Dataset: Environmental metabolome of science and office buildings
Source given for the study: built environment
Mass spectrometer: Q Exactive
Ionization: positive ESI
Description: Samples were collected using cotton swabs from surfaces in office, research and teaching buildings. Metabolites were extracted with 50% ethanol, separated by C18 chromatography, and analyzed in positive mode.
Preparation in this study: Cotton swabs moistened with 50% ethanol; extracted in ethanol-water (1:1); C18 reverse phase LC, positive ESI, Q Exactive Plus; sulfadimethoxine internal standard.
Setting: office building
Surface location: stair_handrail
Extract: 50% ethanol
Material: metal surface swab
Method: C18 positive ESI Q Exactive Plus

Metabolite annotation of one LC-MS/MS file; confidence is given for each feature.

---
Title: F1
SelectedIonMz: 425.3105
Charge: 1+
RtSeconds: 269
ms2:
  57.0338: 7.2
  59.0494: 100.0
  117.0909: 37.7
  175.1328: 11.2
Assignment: PPG (7), C21H44O8, [M+H]+, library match (level 2). SMILES O(CC(C)OCC(C)O)C(C)COC(C)COC(C)COC(C)COC(C)CO. Belongs to Organic oxygen compounds / Organooxygen compounds.
Peaks:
- 175.1328 C9H19O3+
- 117.0909 C6H13O2+
- 59.0494 C3H7O+
- 57.0338 C3H5O+

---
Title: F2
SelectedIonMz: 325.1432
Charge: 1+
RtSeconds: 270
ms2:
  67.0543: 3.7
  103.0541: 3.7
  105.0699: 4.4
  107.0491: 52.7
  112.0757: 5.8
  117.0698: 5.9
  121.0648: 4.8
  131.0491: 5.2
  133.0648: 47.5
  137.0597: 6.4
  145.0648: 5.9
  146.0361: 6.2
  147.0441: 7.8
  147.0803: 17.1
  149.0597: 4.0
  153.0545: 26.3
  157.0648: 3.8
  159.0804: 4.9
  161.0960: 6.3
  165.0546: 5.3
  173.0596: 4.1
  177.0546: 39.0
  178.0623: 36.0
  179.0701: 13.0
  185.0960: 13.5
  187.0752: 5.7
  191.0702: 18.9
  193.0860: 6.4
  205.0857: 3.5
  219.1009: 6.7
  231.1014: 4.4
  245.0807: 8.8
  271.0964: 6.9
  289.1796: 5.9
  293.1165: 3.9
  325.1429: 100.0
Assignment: Composition C20H21O4+; not identified further. Confidence 0.99.
Peaks:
- 325.1429 C20H21O4+ precursor
- 293.1165 C19H17O3+ (loss of CH4O)
- 271.0964 C16H15O4+ (loss of C4H6)
- 245.0807 C14H13O4+ (loss of C6H8)
- 231.1014 C14H15O3+ (loss of C6H6O)
- 219.1009 C13H15O3+
- 205.0857 C12H13O3+
- 193.0860 C11H13O3+
- 191.0702 C11H11O3+
- 187.0752 C12H11O2+
- 185.0960 C13H13O+
- 179.0701 C10H11O3+
- 178.0623 C10H10O3+•
- 177.0546 C10H9O3+
- 173.0596 C11H9O2+
- 165.0546 C9H9O3+
- 161.0960 C11H13O+
- 159.0804 C11H11O+
- 157.0648 C11H9O+
- 153.0545 C8H9O3+
- 149.0597 C9H9O2+
- 147.0803 C10H11O+
- 147.0441 C9H7O2+
- 146.0361 C9H6O2+•
- 145.0648 C10H9O+
- 137.0597 C8H9O2+
- 133.0648 C9H9O+
- 131.0491 C9H7O+
- 121.0648 C8H9O+
- 117.0698 C9H9+
- 107.0491 C7H7O+
- 105.0699 C8H9+
- 103.0541 C8H7+
- 67.0543 C5H7+

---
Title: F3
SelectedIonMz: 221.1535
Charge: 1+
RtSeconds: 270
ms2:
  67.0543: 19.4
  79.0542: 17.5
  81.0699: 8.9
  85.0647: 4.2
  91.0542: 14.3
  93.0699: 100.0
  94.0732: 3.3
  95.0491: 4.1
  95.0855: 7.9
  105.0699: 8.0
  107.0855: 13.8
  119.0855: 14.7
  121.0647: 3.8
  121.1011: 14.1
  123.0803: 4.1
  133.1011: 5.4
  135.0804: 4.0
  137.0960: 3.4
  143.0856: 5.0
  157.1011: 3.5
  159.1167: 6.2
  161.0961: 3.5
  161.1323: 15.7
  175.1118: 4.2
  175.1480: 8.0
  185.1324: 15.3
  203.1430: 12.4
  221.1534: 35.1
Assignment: Composition C14H21O2+; not identified further. Confidence 1.00.
Peaks:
- 221.1534 C14H21O2+ precursor
- 203.1430 C14H19O+ (loss of H2O)
- 185.1324 C14H17+ (loss of 2 H2O)
- 175.1480 C13H19+ (loss of CH2O2)
- 175.1118 C12H15O+ (loss of C2H6O)
- 161.1323 C12H17+ (loss of C2H4O2)
- 159.1167 C12H15+ (loss of C2H6O2)
- 143.0856 C11H11+ (loss of C3H10O2)
- 133.1011 C10H13+ (loss of C4H8O2)
- 123.0803 C8H11O+ (loss of C6H10O)
- 121.1011 C9H13+
- 119.0855 C9H11+
- 107.0855 C8H11+
- 105.0699 C8H9+
- 95.0855 C7H11+
- 95.0491 C6H7O+
- 93.0699 C7H9+
- 91.0542 C7H7+
- 85.0647 C5H9O+
- 81.0699 C6H9+
- 79.0542 C6H7+
- 67.0543 C5H7+

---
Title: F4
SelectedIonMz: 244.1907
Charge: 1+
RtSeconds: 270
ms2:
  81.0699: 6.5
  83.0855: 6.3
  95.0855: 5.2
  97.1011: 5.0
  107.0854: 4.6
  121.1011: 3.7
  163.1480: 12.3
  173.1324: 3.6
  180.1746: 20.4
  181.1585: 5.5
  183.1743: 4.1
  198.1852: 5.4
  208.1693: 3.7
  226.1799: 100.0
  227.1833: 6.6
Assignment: Ion C13H26NO3+, likely [M+H]+ of C13H25NO3; structure open. Likely class: Fatty Acyls. Confidence 0.99.
Candidates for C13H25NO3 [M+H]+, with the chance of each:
- 13-amino-13-oxotridecanoic acid, NC(=O)CCCCCCCCCCCC(=O)O (in silico) 21%
- something else 79%
Peaks:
- 226.1799 C13H24NO2+ (loss of H2O)
- 198.1852 C12H24NO+ (loss of CH2O2)
- 183.1743 C12H23O+ (loss of CH3NO2)
- 181.1585 C12H21O+ (loss of CH5NO2)
- 180.1746 C12H22N+ (loss of CH2O2 + H2O)
- 163.1480 C12H19+ (loss of CH7NO3)
- 107.0854 C8H11+
- 97.1011 C7H13+
- 95.0855 C7H11+
- 83.0855 C6H11+
- 81.0699 C6H9+

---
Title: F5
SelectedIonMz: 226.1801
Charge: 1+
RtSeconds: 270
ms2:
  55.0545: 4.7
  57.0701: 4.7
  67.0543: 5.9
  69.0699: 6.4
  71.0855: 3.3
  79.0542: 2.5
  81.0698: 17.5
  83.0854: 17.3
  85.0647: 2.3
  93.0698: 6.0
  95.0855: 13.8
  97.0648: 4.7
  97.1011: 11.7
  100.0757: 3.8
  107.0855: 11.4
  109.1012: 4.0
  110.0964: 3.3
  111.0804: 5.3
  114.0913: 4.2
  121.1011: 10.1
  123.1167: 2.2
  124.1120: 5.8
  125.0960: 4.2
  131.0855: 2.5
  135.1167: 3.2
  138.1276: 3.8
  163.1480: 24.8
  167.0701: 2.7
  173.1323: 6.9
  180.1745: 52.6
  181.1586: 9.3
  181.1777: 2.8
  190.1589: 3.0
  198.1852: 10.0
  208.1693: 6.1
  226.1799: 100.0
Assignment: Composition C13H24NO2+; not identified further. Confidence 1.00.
Peaks:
- 226.1799 C13H24NO2+ precursor
- 208.1693 C13H22NO+ (loss of H2O)
- 198.1852 C12H24NO+ (loss of CO)
- 190.1589 C13H20N+ (loss of 2 H2O)
- 181.1586 C12H21O+ (loss of CH3NO)
- 180.1745 C12H22N+ (loss of CH2O2)
- 173.1323 C13H17+ (loss of 2 H2O + NH3)
- 163.1480 C12H19+ (loss of CH5NO2)
- 138.1276 C9H16N+ (loss of C4H8O2)
- 135.1167 C10H15+ (loss of C3H9NO2)
- 131.0855 C10H11+ (loss of C3H13NO2)
- 125.0960 C8H13O+
- 124.1120 C8H14N+
- 123.1167 C9H15+
- 121.1011 C9H13+
- 114.0913 C6H12NO+
- 111.0804 C7H11O+
- 110.0964 C7H12N+
- 109.1012 C8H13+
- 107.0855 C8H11+
- 100.0757 C5H10NO+
- 97.1011 C7H13+
- 97.0648 C6H9O+
- 95.0855 C7H11+
- 93.0698 C7H9+
- 85.0647 C5H9O+
- 83.0854 C6H11+
- 81.0698 C6H9+
- 79.0542 C6H7+
- 71.0855 C5H11+
- 69.0699 C5H9+
- 67.0543 C5H7+
- 57.0701 C4H9+
- 55.0545 C4H7+

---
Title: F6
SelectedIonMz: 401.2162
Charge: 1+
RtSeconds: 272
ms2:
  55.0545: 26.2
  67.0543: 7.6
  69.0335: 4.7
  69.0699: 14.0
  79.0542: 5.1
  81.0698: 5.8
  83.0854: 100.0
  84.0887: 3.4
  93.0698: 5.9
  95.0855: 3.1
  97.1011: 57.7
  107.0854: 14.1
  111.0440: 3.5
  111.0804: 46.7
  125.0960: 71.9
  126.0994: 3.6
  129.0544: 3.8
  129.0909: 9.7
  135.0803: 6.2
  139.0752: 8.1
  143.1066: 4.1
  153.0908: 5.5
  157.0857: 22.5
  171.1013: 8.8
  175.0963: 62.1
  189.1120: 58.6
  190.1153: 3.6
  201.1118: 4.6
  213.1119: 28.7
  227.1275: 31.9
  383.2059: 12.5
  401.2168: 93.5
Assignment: Ion formula probably C20H33O8+. Confidence 0.70.
Peaks:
- 401.2168 C20H33O8+ precursor
- 383.2059 C20H31O7+ (loss of H2O)
- 227.1275 C12H19O4+
- 213.1119 C11H17O4+
- 201.1118 C10H17O4+
- 189.1120 C9H17O4+
- 175.0963 C8H15O4+
- 171.1013 C9H15O3+
- 157.0857 C8H13O3+
- 153.0908 C9H13O2+
- 143.1066 C8H15O2+
- 139.0752 C8H11O2+
- 135.0803 C9H11O+
- 129.0909 C7H13O2+
- 125.0960 C8H13O+
- 111.0804 C7H11O+
- 107.0854 C8H11+
- 97.1011 C7H13+
- 93.0698 C7H9+
- 83.0854 C6H11+
- 81.0698 C6H9+
- 79.0542 C6H7+
- 69.0699 C5H9+
- 69.0335 C4H5O+
- 67.0543 C5H7+
- 55.0545 C4H7+

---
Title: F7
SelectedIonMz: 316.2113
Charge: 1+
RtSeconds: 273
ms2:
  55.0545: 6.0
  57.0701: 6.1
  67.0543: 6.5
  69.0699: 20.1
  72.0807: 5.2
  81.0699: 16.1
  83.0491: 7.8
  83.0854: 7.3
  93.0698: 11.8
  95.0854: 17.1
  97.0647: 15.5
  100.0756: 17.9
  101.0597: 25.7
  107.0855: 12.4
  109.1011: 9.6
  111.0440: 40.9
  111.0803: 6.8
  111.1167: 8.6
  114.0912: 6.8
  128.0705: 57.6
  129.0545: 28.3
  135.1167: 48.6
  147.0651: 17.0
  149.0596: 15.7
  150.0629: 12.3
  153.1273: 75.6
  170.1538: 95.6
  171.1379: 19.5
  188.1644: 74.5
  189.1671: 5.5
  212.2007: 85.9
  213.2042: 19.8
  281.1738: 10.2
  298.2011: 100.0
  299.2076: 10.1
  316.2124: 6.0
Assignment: Ion C16H30NO5+, likely [M+H]+ of C16H29NO5; structure open. Confidence 0.77.
Peaks:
- 316.2124 C16H30NO5+ precursor
- 298.2011 C16H28NO4+ (loss of H2O)
- 281.1738 C16H25O4+ (loss of H2O + NH3)
- 212.2007 C13H26NO+
- 188.1644 C10H22NO2+
- 171.1379 C10H19O2+
- 170.1538 C10H20NO+
- 153.1273 C10H17O+
- 149.0596 C9H9O2+
- 147.0651 C6H11O4+
- 135.1167 C10H15+
- 129.0545 C6H9O3+
- 128.0705 C6H10NO2+
- 114.0912 C6H12NO+
- 111.1167 C8H15+
- 111.0803 C7H11O+
- 111.0440 C6H7O2+
- 109.1011 C8H13+
- 107.0855 C8H11+
- 101.0597 C5H9O2+
- 100.0756 C5H10NO+
- 97.0647 C6H9O+
- 95.0854 C7H11+
- 93.0698 C7H9+
- 83.0854 C6H11+
- 83.0491 C5H7O+
- 81.0699 C6H9+
- 72.0807 C4H10N+
- 69.0699 C5H9+
- 67.0543 C5H7+
- 57.0701 C4H9+
- 55.0545 C4H7+

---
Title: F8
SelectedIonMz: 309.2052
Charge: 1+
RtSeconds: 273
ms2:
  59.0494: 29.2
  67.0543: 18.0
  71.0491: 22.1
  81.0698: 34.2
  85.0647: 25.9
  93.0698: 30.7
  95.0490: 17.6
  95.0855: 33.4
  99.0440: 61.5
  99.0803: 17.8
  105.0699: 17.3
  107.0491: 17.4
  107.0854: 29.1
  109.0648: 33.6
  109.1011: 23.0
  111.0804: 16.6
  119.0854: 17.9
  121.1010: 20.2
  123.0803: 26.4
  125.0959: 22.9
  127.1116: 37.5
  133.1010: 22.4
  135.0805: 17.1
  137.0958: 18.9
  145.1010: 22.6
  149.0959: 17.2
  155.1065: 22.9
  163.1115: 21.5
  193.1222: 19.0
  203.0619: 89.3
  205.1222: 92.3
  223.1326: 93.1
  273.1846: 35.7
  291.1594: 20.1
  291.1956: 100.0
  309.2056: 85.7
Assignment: Composition C18H29O4+; not identified further. Confidence 0.99.
Peaks:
- 309.2056 C18H29O4+ precursor
- 291.1956 C18H27O3+ (loss of H2O)
- 273.1846 C18H25O2+ (loss of 2 H2O)
- 223.1326 C13H19O3+ (loss of C5H10O)
- 205.1222 C13H17O2+
- 193.1222 C12H17O2+
- 163.1115 C11H15O+
- 155.1065 C9H15O2+
- 149.0959 C10H13O+
- 145.1010 C11H13+
- 137.0958 C9H13O+
- 135.0805 C9H11O+
- 133.1010 C10H13+
- 127.1116 C8H15O+
- 125.0959 C8H13O+
- 123.0803 C8H11O+
- 121.1010 C9H13+
- 119.0854 C9H11+
- 111.0804 C7H11O+
- 109.1011 C8H13+
- 109.0648 C7H9O+
- 107.0854 C8H11+
- 107.0491 C7H7O+
- 105.0699 C8H9+
- 99.0803 C6H11O+
- 99.0440 C5H7O2+
- 95.0855 C7H11+
- 95.0490 C6H7O+
- 93.0698 C7H9+
- 85.0647 C5H9O+
- 81.0698 C6H9+
- 71.0491 C4H7O+
- 67.0543 C5H7+
- 59.0494 C3H7O+

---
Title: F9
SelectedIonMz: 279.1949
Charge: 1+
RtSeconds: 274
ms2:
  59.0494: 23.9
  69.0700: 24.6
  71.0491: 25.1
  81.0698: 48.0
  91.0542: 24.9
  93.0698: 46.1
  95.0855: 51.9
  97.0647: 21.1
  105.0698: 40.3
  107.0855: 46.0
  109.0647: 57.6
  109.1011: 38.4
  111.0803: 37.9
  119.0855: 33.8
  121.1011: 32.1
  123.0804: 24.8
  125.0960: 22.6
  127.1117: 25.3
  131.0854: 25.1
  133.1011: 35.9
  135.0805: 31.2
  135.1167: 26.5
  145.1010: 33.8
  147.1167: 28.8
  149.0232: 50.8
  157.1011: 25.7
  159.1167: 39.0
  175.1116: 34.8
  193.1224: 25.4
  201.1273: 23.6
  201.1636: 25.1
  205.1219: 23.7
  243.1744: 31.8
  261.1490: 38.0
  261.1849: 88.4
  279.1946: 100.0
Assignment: Composition C17H27O3+; not identified further. Confidence 1.00.
Peaks:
- 279.1946 C17H27O3+ precursor
- 261.1849 C17H25O2+ (loss of H2O)
- 243.1744 C17H23O+ (loss of 2 H2O)
- 205.1219 C13H17O2+ (loss of C4H10O)
- 201.1636 C15H21+ (loss of C2H6O3)
- 201.1273 C14H17O+ (loss of C3H10O2)
- 193.1224 C12H17O2+ (loss of C5H10O)
- 175.1116 C12H15O+
- 159.1167 C12H15+
- 147.1167 C11H15+
- 145.1010 C11H13+
- 135.1167 C10H15+
- 135.0805 C9H11O+
- 133.1011 C10H13+
- 131.0854 C10H11+
- 127.1117 C8H15O+
- 125.0960 C8H13O+
- 123.0804 C8H11O+
- 121.1011 C9H13+
- 119.0855 C9H11+
- 111.0803 C7H11O+
- 109.1011 C8H13+
- 109.0647 C7H9O+
- 107.0855 C8H11+
- 105.0698 C8H9+
- 97.0647 C6H9O+
- 95.0855 C7H11+
- 93.0698 C7H9+
- 91.0542 C7H7+
- 81.0698 C6H9+
- 71.0491 C4H7O+
- 69.0700 C5H9+
- 59.0494 C3H7O+

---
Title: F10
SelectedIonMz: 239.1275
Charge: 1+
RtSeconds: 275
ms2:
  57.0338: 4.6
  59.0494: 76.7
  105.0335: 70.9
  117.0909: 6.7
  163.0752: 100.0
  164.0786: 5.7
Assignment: Ion C13H19O4+, likely [M+H]+ of C13H18O4; structure open. Confidence 0.98.
Candidates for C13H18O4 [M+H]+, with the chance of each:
- 2-[2-(2-methoxyethoxy)ethoxy]-1-phenylethanone, COCCOCCOCC(=O)c1ccccc1 14%
- 1-(2-hydroxypropoxy)propan-2-yl benzoate, CC(O)COCC(C)OC(=O)c1ccccc1 9%
- something else 77%
Peaks:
- 163.0752 C10H11O2+ (loss of C3H8O2)
- 117.0909 C6H13O2+
- 105.0335 C7H5O+
- 59.0494 C3H7O+
- 57.0338 C3H5O+

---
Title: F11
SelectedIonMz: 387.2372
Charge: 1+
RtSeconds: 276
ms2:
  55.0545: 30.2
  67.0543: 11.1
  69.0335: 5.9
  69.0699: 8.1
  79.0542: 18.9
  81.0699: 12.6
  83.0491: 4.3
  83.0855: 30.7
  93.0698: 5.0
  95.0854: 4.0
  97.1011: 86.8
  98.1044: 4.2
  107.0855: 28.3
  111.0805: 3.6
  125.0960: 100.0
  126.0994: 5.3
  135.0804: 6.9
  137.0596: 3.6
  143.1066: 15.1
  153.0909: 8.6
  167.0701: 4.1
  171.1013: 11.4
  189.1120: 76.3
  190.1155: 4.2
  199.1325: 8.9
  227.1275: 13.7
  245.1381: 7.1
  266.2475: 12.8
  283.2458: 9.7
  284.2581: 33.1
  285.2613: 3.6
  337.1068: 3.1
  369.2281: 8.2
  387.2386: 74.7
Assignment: Composition C20H35O7+; not identified further. Confidence 1.00.
Peaks:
- 387.2386 C20H35O7+ precursor
- 369.2281 C20H33O6+ (loss of H2O)
- 245.1381 C12H21O5+
- 227.1275 C12H19O4+
- 199.1325 C11H19O3+
- 189.1120 C9H17O4+
- 171.1013 C9H15O3+
- 167.0701 C9H11O3+
- 153.0909 C9H13O2+
- 143.1066 C8H15O2+
- 135.0804 C9H11O+
- 125.0960 C8H13O+
- 107.0855 C8H11+
- 97.1011 C7H13+
- 95.0854 C7H11+
- 93.0698 C7H9+
- 83.0855 C6H11+
- 83.0491 C5H7O+
- 81.0699 C6H9+
- 79.0542 C6H7+
- 69.0699 C5H9+
- 69.0335 C4H5O+
- 67.0543 C5H7+
- 55.0545 C4H7+

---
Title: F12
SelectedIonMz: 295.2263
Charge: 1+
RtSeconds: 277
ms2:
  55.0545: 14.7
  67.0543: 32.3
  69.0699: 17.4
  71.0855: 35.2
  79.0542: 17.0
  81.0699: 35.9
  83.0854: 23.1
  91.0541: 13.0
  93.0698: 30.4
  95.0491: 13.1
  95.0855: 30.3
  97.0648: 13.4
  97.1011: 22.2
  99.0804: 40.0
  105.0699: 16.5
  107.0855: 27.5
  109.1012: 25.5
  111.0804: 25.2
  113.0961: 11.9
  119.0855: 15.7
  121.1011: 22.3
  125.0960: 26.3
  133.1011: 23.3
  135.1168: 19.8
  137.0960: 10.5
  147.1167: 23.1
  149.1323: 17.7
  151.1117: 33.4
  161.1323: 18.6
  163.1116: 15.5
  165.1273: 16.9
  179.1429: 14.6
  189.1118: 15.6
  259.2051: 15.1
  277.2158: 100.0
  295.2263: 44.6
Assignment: Composition C18H31O3+; not identified further. Likely class: Fatty Acyls. Confidence 1.00.
Peaks:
- 295.2263 C18H31O3+ precursor
- 277.2158 C18H29O2+ (loss of H2O)
- 259.2051 C18H27O+ (loss of 2 H2O)
- 179.1429 C12H19O+
- 165.1273 C11H17O+
- 163.1116 C11H15O+
- 161.1323 C12H17+
- 151.1117 C10H15O+
- 149.1323 C11H17+
- 147.1167 C11H15+
- 137.0960 C9H13O+
- 135.1168 C10H15+
- 133.1011 C10H13+
- 125.0960 C8H13O+
- 121.1011 C9H13+
- 119.0855 C9H11+
- 113.0961 C7H13O+
- 111.0804 C7H11O+
- 109.1012 C8H13+
- 107.0855 C8H11+
- 105.0699 C8H9+
- 99.0804 C6H11O+
- 97.1011 C7H13+
- 97.0648 C6H9O+
- 95.0855 C7H11+
- 95.0491 C6H7O+
- 93.0698 C7H9+
- 91.0541 C7H7+
- 83.0854 C6H11+
- 81.0699 C6H9+
- 79.0542 C6H7+
- 71.0855 C5H11+
- 69.0699 C5H9+
- 67.0543 C5H7+
- 55.0545 C4H7+

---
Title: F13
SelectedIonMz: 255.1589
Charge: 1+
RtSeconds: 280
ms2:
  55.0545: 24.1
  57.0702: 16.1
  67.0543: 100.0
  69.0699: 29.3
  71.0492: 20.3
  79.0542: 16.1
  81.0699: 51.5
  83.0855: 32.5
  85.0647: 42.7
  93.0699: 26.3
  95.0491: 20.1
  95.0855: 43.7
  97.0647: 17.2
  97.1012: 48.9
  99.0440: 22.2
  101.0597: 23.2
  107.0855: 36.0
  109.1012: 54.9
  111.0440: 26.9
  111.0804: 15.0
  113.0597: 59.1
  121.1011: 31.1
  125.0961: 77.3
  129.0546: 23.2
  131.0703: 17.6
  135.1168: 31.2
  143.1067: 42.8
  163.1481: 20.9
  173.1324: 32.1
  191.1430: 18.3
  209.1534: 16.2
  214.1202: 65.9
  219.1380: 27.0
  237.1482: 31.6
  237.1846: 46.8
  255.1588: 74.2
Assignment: Composition C14H23O4+; not identified further. Confidence 0.98.
Peaks:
- 255.1588 C14H23O4+ precursor
- 237.1482 C14H21O3+ (loss of H2O)
- 219.1380 C14H19O2+ (loss of 2 H2O)
- 209.1534 C13H21O2+ (loss of CH2O2)
- 191.1430 C13H19O+ (loss of CH2O2 + H2O)
- 173.1324 C13H17+ (loss of CH6O4)
- 163.1481 C12H19+ (loss of C2H4O4)
- 143.1067 C8H15O2+
- 135.1168 C10H15+
- 131.0703 C6H11O3+
- 129.0546 C6H9O3+
- 125.0961 C8H13O+
- 121.1011 C9H13+
- 113.0597 C6H9O2+
- 111.0804 C7H11O+
- 111.0440 C6H7O2+
- 109.1012 C8H13+
- 107.0855 C8H11+
- 101.0597 C5H9O2+
- 99.0440 C5H7O2+
- 97.1012 C7H13+
- 97.0647 C6H9O+
- 95.0855 C7H11+
- 95.0491 C6H7O+
- 93.0699 C7H9+
- 85.0647 C5H9O+
- 83.0855 C6H11+
- 81.0699 C6H9+
- 79.0542 C6H7+
- 71.0492 C4H7O+
- 69.0699 C5H9+
- 67.0543 C5H7+
- 57.0702 C4H9+
- 55.0545 C4H7+

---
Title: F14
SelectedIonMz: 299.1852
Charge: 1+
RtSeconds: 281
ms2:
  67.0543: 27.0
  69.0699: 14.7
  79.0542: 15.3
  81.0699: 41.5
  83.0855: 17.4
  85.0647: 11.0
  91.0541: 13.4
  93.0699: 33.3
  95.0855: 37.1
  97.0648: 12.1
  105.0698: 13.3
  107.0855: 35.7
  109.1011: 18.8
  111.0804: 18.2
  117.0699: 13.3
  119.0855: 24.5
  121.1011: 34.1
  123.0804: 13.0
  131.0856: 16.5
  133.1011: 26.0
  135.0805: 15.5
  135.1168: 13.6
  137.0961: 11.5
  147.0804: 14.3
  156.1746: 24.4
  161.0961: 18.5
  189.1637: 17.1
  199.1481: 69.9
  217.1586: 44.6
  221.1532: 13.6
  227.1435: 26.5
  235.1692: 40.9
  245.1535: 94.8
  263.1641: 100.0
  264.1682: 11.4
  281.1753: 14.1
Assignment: Composition C16H27O5+; not identified further. Confidence 1.00.
Peaks:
- 281.1753 C16H25O4+ (loss of H2O)
- 263.1641 C16H23O3+ (loss of 2 H2O)
- 245.1535 C16H21O2+ (loss of 3 H2O)
- 235.1692 C15H23O2+ (loss of CH2O2 + H2O)
- 227.1435 C16H19O+ (loss of H8O4)
- 221.1532 C14H21O2+ (loss of C2H6O3)
- 217.1586 C15H21O+ (loss of CH6O4)
- 199.1481 C15H19+
- 189.1637 C14H21+
- 161.0961 C11H13O+
- 147.0804 C10H11O+
- 137.0961 C9H13O+
- 135.1168 C10H15+
- 135.0805 C9H11O+
- 133.1011 C10H13+
- 131.0856 C10H11+
- 123.0804 C8H11O+
- 121.1011 C9H13+
- 119.0855 C9H11+
- 117.0699 C9H9+
- 111.0804 C7H11O+
- 109.1011 C8H13+
- 107.0855 C8H11+
- 105.0698 C8H9+
- 97.0648 C6H9O+
- 95.0855 C7H11+
- 93.0699 C7H9+
- 91.0541 C7H7+
- 85.0647 C5H9O+
- 83.0855 C6H11+
- 81.0699 C6H9+
- 79.0542 C6H7+
- 69.0699 C5H9+
- 67.0543 C5H7+

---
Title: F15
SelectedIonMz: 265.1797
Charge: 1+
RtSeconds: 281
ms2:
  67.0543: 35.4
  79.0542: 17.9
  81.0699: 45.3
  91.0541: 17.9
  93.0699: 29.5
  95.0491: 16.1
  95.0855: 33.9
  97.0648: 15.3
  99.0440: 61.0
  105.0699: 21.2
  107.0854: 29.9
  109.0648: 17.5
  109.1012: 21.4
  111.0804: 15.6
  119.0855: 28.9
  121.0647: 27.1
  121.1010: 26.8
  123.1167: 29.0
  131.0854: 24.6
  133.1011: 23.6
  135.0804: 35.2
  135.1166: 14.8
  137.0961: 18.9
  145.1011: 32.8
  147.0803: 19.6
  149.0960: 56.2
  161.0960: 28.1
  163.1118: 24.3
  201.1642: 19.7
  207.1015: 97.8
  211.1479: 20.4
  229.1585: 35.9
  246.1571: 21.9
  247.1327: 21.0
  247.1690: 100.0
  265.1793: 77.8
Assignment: Composition C16H25O3+; not identified further. Confidence 1.00.
Peaks:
- 265.1793 C16H25O3+ precursor
- 247.1690 C16H23O2+ (loss of H2O)
- 229.1585 C16H21O+ (loss of 2 H2O)
- 211.1479 C16H19+ (loss of 3 H2O)
- 207.1015 C12H15O3+ (loss of C4H10)
- 201.1642 C15H21+ (loss of CH2O2 + H2O)
- 163.1118 C11H15O+
- 161.0960 C11H13O+
- 149.0960 C10H13O+
- 147.0803 C10H11O+
- 145.1011 C11H13+
- 137.0961 C9H13O+
- 135.1166 C10H15+
- 135.0804 C9H11O+
- 133.1011 C10H13+
- 131.0854 C10H11+
- 123.1167 C9H15+
- 121.1010 C9H13+
- 121.0647 C8H9O+
- 119.0855 C9H11+
- 111.0804 C7H11O+
- 109.1012 C8H13+
- 109.0648 C7H9O+
- 107.0854 C8H11+
- 105.0699 C8H9+
- 99.0440 C5H7O2+
- 97.0648 C6H9O+
- 95.0855 C7H11+
- 95.0491 C6H7O+
- 93.0699 C7H9+
- 91.0541 C7H7+
- 81.0699 C6H9+
- 79.0542 C6H7+
- 67.0543 C5H7+

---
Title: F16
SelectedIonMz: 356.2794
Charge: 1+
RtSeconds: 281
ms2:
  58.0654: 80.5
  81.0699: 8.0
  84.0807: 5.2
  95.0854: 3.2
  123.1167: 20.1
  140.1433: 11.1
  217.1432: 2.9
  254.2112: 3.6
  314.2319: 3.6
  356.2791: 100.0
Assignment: Composition C20H38NO4+; not identified further. Likely class: Fatty Acyls. Confidence 1.00.
Peaks:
- 356.2791 C20H38NO4+ precursor
- 314.2319 C17H32NO4+ (loss of C3H6)
- 254.2112 C15H28NO2+
- 140.1433 C9H18N+
- 123.1167 C9H15+
- 84.0807 C5H10N+
- 81.0699 C6H9+
- 58.0654 C3H8N+

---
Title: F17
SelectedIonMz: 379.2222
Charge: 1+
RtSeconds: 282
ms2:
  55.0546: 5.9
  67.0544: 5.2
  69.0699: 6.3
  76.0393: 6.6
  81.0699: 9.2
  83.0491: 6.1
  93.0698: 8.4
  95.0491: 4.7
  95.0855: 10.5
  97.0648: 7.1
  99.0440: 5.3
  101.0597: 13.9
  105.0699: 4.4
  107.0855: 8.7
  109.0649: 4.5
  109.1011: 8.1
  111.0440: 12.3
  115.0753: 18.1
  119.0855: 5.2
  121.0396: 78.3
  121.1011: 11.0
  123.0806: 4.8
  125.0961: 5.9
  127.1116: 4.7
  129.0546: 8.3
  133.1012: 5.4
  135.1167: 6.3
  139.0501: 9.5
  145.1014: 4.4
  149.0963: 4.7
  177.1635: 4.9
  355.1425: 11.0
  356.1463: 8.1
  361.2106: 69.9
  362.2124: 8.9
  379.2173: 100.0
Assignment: No confident match or formula.

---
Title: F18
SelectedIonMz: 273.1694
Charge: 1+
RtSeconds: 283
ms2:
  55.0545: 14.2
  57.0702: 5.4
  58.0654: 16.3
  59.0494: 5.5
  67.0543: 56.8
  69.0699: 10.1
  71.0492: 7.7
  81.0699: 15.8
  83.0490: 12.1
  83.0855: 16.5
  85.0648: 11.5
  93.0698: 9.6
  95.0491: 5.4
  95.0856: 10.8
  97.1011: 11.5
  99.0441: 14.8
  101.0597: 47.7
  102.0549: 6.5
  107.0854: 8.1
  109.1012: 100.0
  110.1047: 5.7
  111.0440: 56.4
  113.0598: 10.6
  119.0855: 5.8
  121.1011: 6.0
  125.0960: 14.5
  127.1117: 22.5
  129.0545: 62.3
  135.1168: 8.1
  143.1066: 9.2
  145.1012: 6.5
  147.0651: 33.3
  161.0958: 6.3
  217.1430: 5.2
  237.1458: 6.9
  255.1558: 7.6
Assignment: Ion formula probably C14H25O5+. Confidence 0.63.
Peaks:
- 217.1430 C11H21O4+ (loss of C3H4O)
- 161.0958 C11H13O+
- 147.0651 C6H11O4+
- 145.1012 C11H13+
- 143.1066 C8H15O2+
- 135.1168 C10H15+
- 129.0545 C6H9O3+
- 127.1117 C8H15O+
- 125.0960 C8H13O+
- 121.1011 C9H13+
- 119.0855 C9H11+
- 113.0598 C6H9O2+
- 111.0440 C6H7O2+
- 109.1012 C8H13+
- 107.0854 C8H11+
- 101.0597 C5H9O2+
- 99.0441 C5H7O2+
- 97.1011 C7H13+
- 95.0856 C7H11+
- 95.0491 C6H7O+
- 93.0698 C7H9+
- 85.0648 C5H9O+
- 83.0855 C6H11+
- 83.0490 C5H7O+
- 81.0699 C6H9+
- 71.0492 C4H7O+
- 69.0699 C5H9+
- 67.0543 C5H7+
- 59.0494 C3H7O+
- 57.0702 C4H9+
- 55.0545 C4H7+
